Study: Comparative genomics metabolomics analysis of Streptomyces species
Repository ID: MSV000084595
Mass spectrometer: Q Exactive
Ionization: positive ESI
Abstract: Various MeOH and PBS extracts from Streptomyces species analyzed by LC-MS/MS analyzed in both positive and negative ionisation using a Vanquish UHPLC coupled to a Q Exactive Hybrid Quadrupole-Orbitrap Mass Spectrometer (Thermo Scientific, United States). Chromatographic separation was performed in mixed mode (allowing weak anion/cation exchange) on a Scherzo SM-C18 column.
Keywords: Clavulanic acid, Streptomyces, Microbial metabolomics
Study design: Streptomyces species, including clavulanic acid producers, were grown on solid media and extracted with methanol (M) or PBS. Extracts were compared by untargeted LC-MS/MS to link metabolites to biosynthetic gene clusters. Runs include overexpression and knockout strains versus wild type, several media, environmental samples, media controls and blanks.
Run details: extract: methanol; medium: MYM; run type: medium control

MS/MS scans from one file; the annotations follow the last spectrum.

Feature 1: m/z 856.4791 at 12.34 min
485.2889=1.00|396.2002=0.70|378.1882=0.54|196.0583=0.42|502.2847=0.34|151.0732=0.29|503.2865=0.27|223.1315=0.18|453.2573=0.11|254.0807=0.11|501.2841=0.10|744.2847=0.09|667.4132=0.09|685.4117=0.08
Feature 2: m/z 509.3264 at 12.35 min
107.0859=1.00 <C8H11+>|95.0861=0.89 <C7H11+>|133.1013=0.64 <C10H13+>|93.0704=0.63 <C7H9+>|123.0808=0.59 <C8H11O+>|135.1168=0.58 <C10H15+>|119.0858=0.55 <C9H11+>|105.0702=0.53 <C8H9+>|81.0705=0.45 <C6H9+>|145.1013=0.45 <C11H13+>|109.1015=0.43 <C8H13+>|121.1014=0.40 <C9H13+>|109.0652=0.36|159.1169=0.35 <C12H15+>
Feature 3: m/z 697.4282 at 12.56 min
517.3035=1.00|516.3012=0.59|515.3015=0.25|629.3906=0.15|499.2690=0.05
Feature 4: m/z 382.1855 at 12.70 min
232.0969=1.00 <C13H14NO3+>|138.0186=0.66 <C6H4NO3+>|138.0914=0.53 <C8H12NO+>|364.1759=0.45 <C19H26NO6+ (H2O lost)>|346.1647=0.37 <C19H24NO5+ (2 H2O lost)>|156.0290=0.33 <C6H6NO4+>|242.1026=0.28 <C11H16NO5+>|176.0707=0.27 <C10H10NO2+>|318.1694=0.26 <C18H24NO4+ (CH2O2 + H2O lost)>|93.0704=0.25 <C7H9+>|252.0869=0.24 <C12H14NO5+>|270.0975=0.21 <C12H16NO6+>|341.2077=0.19|121.0652=0.17 <C8H9O+>
Feature 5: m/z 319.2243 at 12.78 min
87.0446=1.00 <C4H7O2+>|115.0392=0.41 <C5H7O3+>|81.0704=0.40 <C6H9+>|303.2314=0.40|95.0860=0.36 <C7H11+>|93.0703=0.30 <C7H9+>|105.0703=0.24 <C8H9+>|91.0547=0.23 <C7H7+>|97.0652=0.22 <C6H9O+>|145.1010=0.20 <C11H13+>|121.1013=0.20 <C9H13+>|79.0548=0.20 <C6H7+>|107.0858=0.19 <C8H11+>|109.1017=0.18 <C8H13+>
Feature 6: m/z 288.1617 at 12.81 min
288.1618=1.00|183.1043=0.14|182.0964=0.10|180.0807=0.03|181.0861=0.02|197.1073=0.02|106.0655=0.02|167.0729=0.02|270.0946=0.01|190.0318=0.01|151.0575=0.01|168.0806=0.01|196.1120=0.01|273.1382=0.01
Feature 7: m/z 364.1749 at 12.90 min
138.0186=1.00 <C6H4NO3+>|121.0650=0.93 <C8H9O+>|242.1022=0.84 <C11H16NO5+>|156.0291=0.48 <C6H6NO4+>|93.0704=0.32 <C7H9+>|138.0913=0.32 <C8H12NO+>|232.0969=0.31 <C13H14NO3+>|318.1700=0.30 <C18H24NO4+ (CH2O2 lost)>|364.1767=0.29 <C19H26NO6+ precursor>|154.0500=0.23 <C7H8NO3+>|198.1124=0.22 <C10H16NO3+>|288.1082=0.13|163.0752=0.12 <C10H11O2+>|91.0547=0.12 <C7H7+>
Feature 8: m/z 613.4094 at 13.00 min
95.0860=1.00 <C7H11+>|109.1016=0.85 <C8H13+>|99.0809=0.65 <C6H11O+>|93.0704=0.60 <C7H9+>|107.0861=0.57 <C8H11+>|121.1014=0.55 <C9H13+>|123.0806=0.53 <C8H11O+>|137.0962=0.46 <C9H13O+>|81.0706=0.44 <C6H9+>|119.0857=0.42 <C9H11+>|105.0703=0.38 <C8H9+>|133.1015=0.36 <C10H13+>|123.1170=0.34 <C9H15+>|96.0893=0.33
Feature 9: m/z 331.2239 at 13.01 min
331.2250=1.00 <C19H32NaO3+ precursor>|95.0861=0.16 <C7H11+>|81.0705=0.15 <C6H9+>|71.0863=0.12 <C5H11+>|313.2751=0.11|119.0858=0.09 <C9H11+>|85.1019=0.09 <C6H13+>|109.1015=0.09 <C8H13+>|105.0704=0.08 <C8H9+>|83.0861=0.07 <C6H11+>|91.0547=0.07 <C7H7+>|133.1013=0.06 <C10H13+>|93.0704=0.06 <C7H9+>|107.0860=0.06 <C8H11+>
Feature 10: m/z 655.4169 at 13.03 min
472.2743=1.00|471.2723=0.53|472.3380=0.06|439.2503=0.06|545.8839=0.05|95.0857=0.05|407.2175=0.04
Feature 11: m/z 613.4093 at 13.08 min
95.0860=1.00 <C7H11+>|109.1015=0.81 <C8H13+>|107.0859=0.70 <C8H11+>|99.0809=0.64 <C6H11O+>|121.1014=0.59 <C9H13+>|93.0704=0.57 <C7H9+>|123.0806=0.57 <C8H11O+>|119.0858=0.48 <C9H11+>|133.1013=0.46 <C10H13+>|137.0961=0.45 <C9H13O+>|81.0705=0.44 <C6H9+>|89.0602=0.37|105.0703=0.35 <C8H9+>|96.0894=0.35
Feature 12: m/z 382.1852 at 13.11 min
88.0398=1.00 <C3H6NO2+>|202.1073=0.91 <C9H16NO4+>|138.0914=0.12 <C8H12NO+>|222.1123=0.10 <C12H16NO3+>|174.1125=0.08 <C8H16NO3+>|156.1019=0.08 <C8H14NO2+>|163.0753=0.06 <C10H11O2+>|232.0961=0.06|336.1802=0.04 <C18H26NO5+ (CH2O2 lost)>
Feature 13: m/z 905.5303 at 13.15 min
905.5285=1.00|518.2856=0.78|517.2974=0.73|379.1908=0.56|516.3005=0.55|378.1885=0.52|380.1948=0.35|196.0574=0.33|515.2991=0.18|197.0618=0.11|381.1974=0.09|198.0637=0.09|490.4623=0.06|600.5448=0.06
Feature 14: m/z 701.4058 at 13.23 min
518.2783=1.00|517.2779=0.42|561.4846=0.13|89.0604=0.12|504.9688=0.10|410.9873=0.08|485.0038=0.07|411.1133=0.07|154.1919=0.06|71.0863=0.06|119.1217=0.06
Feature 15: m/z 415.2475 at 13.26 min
161.0961=1.00 <C11H13O+>|95.0496=0.62 <C6H7O+>|107.0859=0.56 <C8H11+>|119.0857=0.56 <C9H11+>|133.1012=0.55 <C10H13+>|109.0651=0.54 <C7H9O+>|105.0702=0.47 <C8H9+>|93.0703=0.46 <C7H9+>|95.0860=0.41 <C7H11+>|145.1012=0.40 <C11H13+>|109.1015=0.39 <C8H13+>|121.0650=0.37 <C8H9O+>|81.0705=0.36 <C6H9+>|143.0855=0.34 <C11H11+>
Feature 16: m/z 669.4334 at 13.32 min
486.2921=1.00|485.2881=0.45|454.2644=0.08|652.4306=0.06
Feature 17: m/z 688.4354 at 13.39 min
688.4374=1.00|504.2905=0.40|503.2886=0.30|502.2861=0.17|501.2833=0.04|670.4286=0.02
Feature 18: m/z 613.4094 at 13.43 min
95.0860=1.00 <C7H11+>|109.1016=0.88 <C8H13+>|99.0809=0.76 <C6H11O+>|107.0860=0.60 <C8H11+>|121.1014=0.49 <C9H13+>|137.0961=0.46 <C9H13O+>|93.0704=0.46 <C7H9+>|89.0603=0.45|119.0858=0.44 <C9H11+>|123.0808=0.42 <C8H11O+>|81.0706=0.39 <C6H9+>|96.0894=0.32|133.1010=0.31 <C10H13+>|105.0702=0.30 <C8H9+>
Feature 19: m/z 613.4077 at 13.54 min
95.0860=1.00 <C7H11+>|109.1016=0.95 <C8H13+>|107.0860=0.72 <C8H11+>|99.0809=0.62|123.0806=0.58 <C8H11O+>|93.0703=0.53 <C7H9+>|137.0961=0.52 <C9H13O+>|121.1014=0.51 <C9H13+>|119.0860=0.47 <C9H11+>|81.0706=0.47 <C6H9+>|161.0962=0.44 <C11H13O+>|173.1325=0.40 <C13H17+>|133.1011=0.40 <C10H13+>|135.0806=0.37 <C9H11O+>
Feature 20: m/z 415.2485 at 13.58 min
119.0859=1.00 <C9H11+>|161.0963=0.14 <C11H13O+>|107.0860=0.14 <C8H11+>|95.0861=0.11 <C7H11+>|133.1014=0.11 <C10H13+>|105.0702=0.11 <C8H9+>|109.1017=0.11 <C8H13+>|95.0499=0.10 <C6H7O+>|81.0706=0.09 <C6H9+>|109.0652=0.09 <C7H9O+>|91.0549=0.09 <C7H7+>|145.1015=0.08 <C11H13+>|143.0857=0.08 <C11H11+>|121.1016=0.08 <C9H13+>

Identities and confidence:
1 (856.4791): Unassigned.
2 (509.3264): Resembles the [M+H-H2O]+ spectrum of Alisol F 24-acetate (CC(=O)OC(C1CC(C)C2=C3CC(O)C4C5(C)CCC(=O)C(C)(C)C5CCC4(C)C3(C)CC2O1)C(C)(C)O, m/z 513.3575); the precursor differs by -H4. (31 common, 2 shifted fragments) That gives C32H45O5+. Treat the relationship as a lead only.
3 (697.4282): No confident match or formula.
4 (382.1855): Ion C19H28NO7+, likely [M+H]+ of C19H27NO7; structure open.
5 (319.2243): Ion formula C18H32NaO3+; adduct and structure open. This ion alone may not settle the call.
6 (288.1617): Unknown.
7 (364.1749): Ion formula C19H26NO6+; adduct and structure open.
8 (613.4094): Ion formula C37H57O7+; adduct and structure open.
9 (331.2239): Ion formula C19H32NaO3+; adduct and structure open. This ion alone may not settle the call.
10 (655.4169): Not annotated.
11 (613.4093): Ion formula C37H57O7+; adduct and structure open.
12 (382.1852): Ion C19H28NO7+, likely [M+H]+ of C19H27NO7; structure open.
13 (905.5303): Unassigned.
14 (701.4058): No confident match or formula.
15 (415.2475): Ion formula C25H35O5+; adduct and structure open.
16 (669.4334): No annotation.
17 (688.4354): Unassigned.
18 (613.4094): Ion formula C37H57O7+; adduct and structure open.
19 (613.4077): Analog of carbenoxolone (CC1(C(=O)O)CCC2(C)CCC3(C)C(=CC(=O)C4C5(C)CCC(OC(=O)CCC(=O)O)C(C)(C)C5CCC43C)C2C1); mass difference +42.0470, +C3H6. (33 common, 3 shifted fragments) Likely C37H56O7, observed as [M+H]+. Treat the relationship as a lead only.
20 (415.2485): Ion formula C25H35O5+; adduct and structure open.
